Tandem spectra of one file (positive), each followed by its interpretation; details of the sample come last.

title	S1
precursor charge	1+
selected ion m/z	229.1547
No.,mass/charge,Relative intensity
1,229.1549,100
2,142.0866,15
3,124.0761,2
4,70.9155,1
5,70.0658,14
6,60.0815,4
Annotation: C11H21N2O3+; most likely C11H20N2O3 as [M+H]+. No structure assigned. Confidence 0.92. Retention time: 0.4 min.
Chance of each structure for C11H20N2O3 [M+H]+: Tmap, CC(C(=O)N1CCCC1C(=O)[O-])[N+](C)(C)C, p=0.06 | CC(C)NC(=O)C1CCCN1C(=O)C(C)O, p=0.05 | none of these, p=0.89
Annotated peaks: 60.0815 C3H10N+ | 70.0658 C4H8N+ | 124.0761 C7H10NO+ | 142.0866 C7H12NO2+ | 229.1549 C11H21N2O3+ precursor

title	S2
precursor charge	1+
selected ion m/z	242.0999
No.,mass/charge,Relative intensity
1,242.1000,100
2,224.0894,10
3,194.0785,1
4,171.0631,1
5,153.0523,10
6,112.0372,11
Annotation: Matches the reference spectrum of pantothenic acid. Formula C9H17NO5, ion [M+Na]+, structure CC(C)(CO)C(O)C(=O)NCCC(=O)O. (Organic oxygen compounds > Organooxygen compounds). Retention time: 0.6 min.
Annotated peaks: 112.0372 C3H7NNaO2+ | 153.0523 C6H10NaO3+ | 171.0631 C6H12NaO4+ | 194.0785 C8H13NNaO3+ | 224.0894 C9H15NNaO4+ | 242.1000 C9H17NNaO5+ precursor

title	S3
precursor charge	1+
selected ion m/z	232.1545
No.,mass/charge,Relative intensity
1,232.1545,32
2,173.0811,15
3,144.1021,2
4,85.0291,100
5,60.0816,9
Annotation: The ion is C11H22NO4+. Likely class: Fatty Acyls. Confidence 1.00. Retention time: 0.6 min.
Annotated peaks: 60.0816 C3H10N+ | 85.0291 C4H5O2+ | 173.0811 C8H13O4+ | 232.1545 C11H22NO4+ precursor

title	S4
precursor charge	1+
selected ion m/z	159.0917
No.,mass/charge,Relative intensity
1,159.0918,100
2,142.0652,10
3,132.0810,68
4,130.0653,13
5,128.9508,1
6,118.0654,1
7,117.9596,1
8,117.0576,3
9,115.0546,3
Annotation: C10H11N2+; most likely C10H10N2 as [M+H]+. No structure assigned. Confidence 0.81. Retention time: 0.9 min.
Chance of each structure for C10H10N2 [M+H]+: 1,2,3,4-tetrahydropyrrolo[2,3-b]indole, c1ccc2c3c([nH]c2c1)NCC3, p=0.15 | none of these, p=0.85
Annotated peaks: 115.0546 C9H7+ | 130.0653 C9H8N+ | 132.0810 C9H10N+ | 142.0652 C10H8N+ | 159.0918 C10H11N2+ precursor

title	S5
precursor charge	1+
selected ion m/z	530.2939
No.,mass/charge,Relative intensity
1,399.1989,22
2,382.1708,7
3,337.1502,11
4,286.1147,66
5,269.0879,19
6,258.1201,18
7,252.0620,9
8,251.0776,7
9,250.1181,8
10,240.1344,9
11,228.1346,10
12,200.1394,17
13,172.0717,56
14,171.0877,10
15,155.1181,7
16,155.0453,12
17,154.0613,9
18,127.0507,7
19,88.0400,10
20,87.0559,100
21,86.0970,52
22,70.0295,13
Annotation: C22H40N7O8+; most likely C22H39N7O8 as [M+H]+. No structure assigned. Likely class: Polypeptides. Confidence 0.99. Retention time: 2.7 min.
Annotated peaks: 70.0295 C3H4NO+ | 86.0970 C5H12N+ | 87.0559 C3H7N2O+ | 88.0400 C3H6NO2+ | 127.0507 C5H7N2O2+ | 154.0613 C6H8N3O2+ | 155.0453 C6H7N2O3+ | 155.1181 C8H15N2O+ | 171.0877 C6H11N4O2+ | 172.0717 C6H10N3O3+ | 200.1394 C9H18N3O2+ | 228.1346 C10H18N3O3+ | 240.1344 C11H18N3O3+ | 252.0620 C10H10N3O5+ | 258.1201 C9H16N5O4+ | 269.0879 C10H13N4O5+ | 286.1147 C10H16N5O5+ | 337.1502 C13H19N7O4+• | 399.1989 C16H27N6O6+

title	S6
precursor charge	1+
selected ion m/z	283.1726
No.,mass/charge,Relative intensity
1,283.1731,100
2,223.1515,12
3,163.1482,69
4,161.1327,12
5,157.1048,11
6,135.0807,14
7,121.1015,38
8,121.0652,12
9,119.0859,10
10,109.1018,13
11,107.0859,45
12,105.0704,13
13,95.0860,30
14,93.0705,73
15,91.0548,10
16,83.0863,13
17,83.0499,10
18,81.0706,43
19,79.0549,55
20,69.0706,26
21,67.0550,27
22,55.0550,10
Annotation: The ion is C16H27O2S+. This ion alone may not settle the call. Confidence 0.91. Retention time: 4.9 min.
Annotated peaks: 55.0550 C4H7+ | 67.0550 C5H7+ | 69.0706 C5H9+ | 79.0549 C6H7+ | 81.0706 C6H9+ | 83.0499 C5H7O+ | 83.0863 C6H11+ | 91.0548 C7H7+ | 93.0705 C7H9+ | 95.0860 C7H11+ | 105.0704 C8H9+ | 107.0859 C8H11+ | 109.1018 C8H13+ | 119.0859 C9H11+ | 121.0652 C8H9O+ | 121.1015 C9H13+ | 135.0807 C9H11O+ | 157.1048 C9H17S+ | 161.1327 C12H17+ | 163.1482 C12H19+ | 223.1515 C14H23S+ | 283.1731 C16H27O2S+ precursor

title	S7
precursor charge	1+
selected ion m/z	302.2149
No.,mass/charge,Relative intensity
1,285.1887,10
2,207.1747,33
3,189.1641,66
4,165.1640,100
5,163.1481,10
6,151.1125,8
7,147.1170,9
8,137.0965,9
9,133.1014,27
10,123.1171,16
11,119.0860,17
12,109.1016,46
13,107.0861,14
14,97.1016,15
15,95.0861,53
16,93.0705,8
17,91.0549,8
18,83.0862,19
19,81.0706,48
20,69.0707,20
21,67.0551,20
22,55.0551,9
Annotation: Tentative composition C16H32NO2S+. Confidence 0.81. Retention time: 5.2 min.
Annotated peaks: 55.0551 C4H7+ | 67.0551 C5H7+ | 69.0707 C5H9+ | 81.0706 C6H9+ | 83.0862 C6H11+ | 91.0549 C7H7+ | 93.0705 C7H9+ | 95.0861 C7H11+ | 97.1016 C7H13+ | 107.0861 C8H11+ | 109.1016 C8H13+ | 119.0860 C9H11+ | 123.1171 C9H15+ | 133.1014 C10H13+ | 137.0965 C9H13O+ | 147.1170 C11H15+ | 151.1125 C10H15O+ | 163.1481 C12H19+ | 165.1640 C12H21+ | 189.1641 C14H21+ | 207.1747 C14H23O+ | 285.1887 C16H29O2S+

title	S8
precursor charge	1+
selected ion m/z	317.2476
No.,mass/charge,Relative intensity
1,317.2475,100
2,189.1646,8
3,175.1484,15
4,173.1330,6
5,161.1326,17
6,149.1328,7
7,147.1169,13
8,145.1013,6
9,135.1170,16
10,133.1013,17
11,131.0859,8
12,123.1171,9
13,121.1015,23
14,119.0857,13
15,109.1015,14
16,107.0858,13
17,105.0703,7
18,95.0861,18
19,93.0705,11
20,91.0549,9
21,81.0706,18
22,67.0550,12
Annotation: The ion is C21H33O2+. Confidence 1.00. Retention time: 7.7 min.
Annotated peaks: 67.0550 C5H7+ | 81.0706 C6H9+ | 91.0549 C7H7+ | 93.0705 C7H9+ | 95.0861 C7H11+ | 105.0703 C8H9+ | 107.0858 C8H11+ | 109.1015 C8H13+ | 119.0857 C9H11+ | 121.1015 C9H13+ | 123.1171 C9H15+ | 131.0859 C10H11+ | 133.1013 C10H13+ | 135.1170 C10H15+ | 145.1013 C11H13+ | 147.1169 C11H15+ | 149.1328 C11H17+ | 161.1326 C12H17+ | 173.1330 C13H17+ | 175.1484 C13H19+ | 189.1646 C14H21+ | 317.2475 C21H33O2+ precursor

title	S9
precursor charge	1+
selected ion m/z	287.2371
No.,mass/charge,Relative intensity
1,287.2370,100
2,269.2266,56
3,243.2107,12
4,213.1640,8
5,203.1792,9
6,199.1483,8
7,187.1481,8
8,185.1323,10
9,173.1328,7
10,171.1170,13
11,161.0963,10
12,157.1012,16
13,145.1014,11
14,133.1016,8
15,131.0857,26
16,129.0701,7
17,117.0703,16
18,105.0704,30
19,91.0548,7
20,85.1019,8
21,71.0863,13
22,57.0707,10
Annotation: The ion is C20H31O+. Confidence 1.00. Retention time: 7.8 min.
Annotated peaks: 57.0707 C4H9+ | 71.0863 C5H11+ | 85.1019 C6H13+ | 91.0548 C7H7+ | 105.0704 C8H9+ | 117.0703 C9H9+ | 129.0701 C10H9+ | 131.0857 C10H11+ | 133.1016 C10H13+ | 145.1014 C11H13+ | 157.1012 C12H13+ | 161.0963 C11H13O+ | 171.1170 C13H15+ | 173.1328 C13H17+ | 185.1323 C14H17+ | 187.1481 C14H19+ | 199.1483 C15H19+ | 203.1792 C15H23+ | 213.1640 C16H21+ | 243.2107 C18H27+ | 269.2266 C20H29+ | 287.2370 C20H31O+ precursor

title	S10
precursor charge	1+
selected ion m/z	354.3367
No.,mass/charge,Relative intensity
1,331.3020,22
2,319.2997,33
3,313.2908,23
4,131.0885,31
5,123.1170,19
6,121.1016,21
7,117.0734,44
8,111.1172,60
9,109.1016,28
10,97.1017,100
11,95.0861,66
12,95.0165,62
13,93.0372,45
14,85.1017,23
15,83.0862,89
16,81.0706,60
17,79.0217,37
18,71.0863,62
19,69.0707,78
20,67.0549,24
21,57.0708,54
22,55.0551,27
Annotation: The ion is C22H44NO2+. Confidence 1.00. Retention time: 7.9 min.
Annotated peaks: 55.0551 C4H7+ | 57.0708 C4H9+ | 67.0549 C5H7+ | 69.0707 C5H9+ | 71.0863 C5H11+ | 81.0706 C6H9+ | 83.0862 C6H11+ | 85.1017 C6H13+ | 95.0861 C7H11+ | 97.1017 C7H13+ | 109.1016 C8H13+ | 111.1172 C8H15+ | 121.1016 C9H13+ | 123.1170 C9H15+ | 319.2997 C22H39O+

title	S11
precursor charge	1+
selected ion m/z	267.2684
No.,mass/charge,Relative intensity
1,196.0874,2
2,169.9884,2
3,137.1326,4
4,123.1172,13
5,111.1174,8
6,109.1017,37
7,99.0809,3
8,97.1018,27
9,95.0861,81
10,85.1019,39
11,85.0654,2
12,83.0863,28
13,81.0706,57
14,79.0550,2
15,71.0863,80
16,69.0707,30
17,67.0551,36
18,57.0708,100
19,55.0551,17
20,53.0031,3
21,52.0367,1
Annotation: The ion is C18H35O+. Likely class: Fatty Acyls. Confidence 1.00. Retention time: 8.4 min.
Annotated peaks: 55.0551 C4H7+ | 57.0708 C4H9+ | 67.0551 C5H7+ | 69.0707 C5H9+ | 71.0863 C5H11+ | 81.0706 C6H9+ | 83.0863 C6H11+ | 85.1019 C6H13+ | 95.0861 C7H11+ | 97.1018 C7H13+ | 109.1017 C8H13+ | 111.1174 C8H15+ | 123.1172 C9H15+

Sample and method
Organism or sample type: Mus musculus
Acquired on: Q Exactive
Material: blood serum
Extract: 80% methanol
Treatment: LCMV infection (lymphocytic choriomeningitis virus)
Method: C18 RP UHPLC, Q Exactive, positive mode
Dataset: Lab Serum Samples 11122019
MassIVE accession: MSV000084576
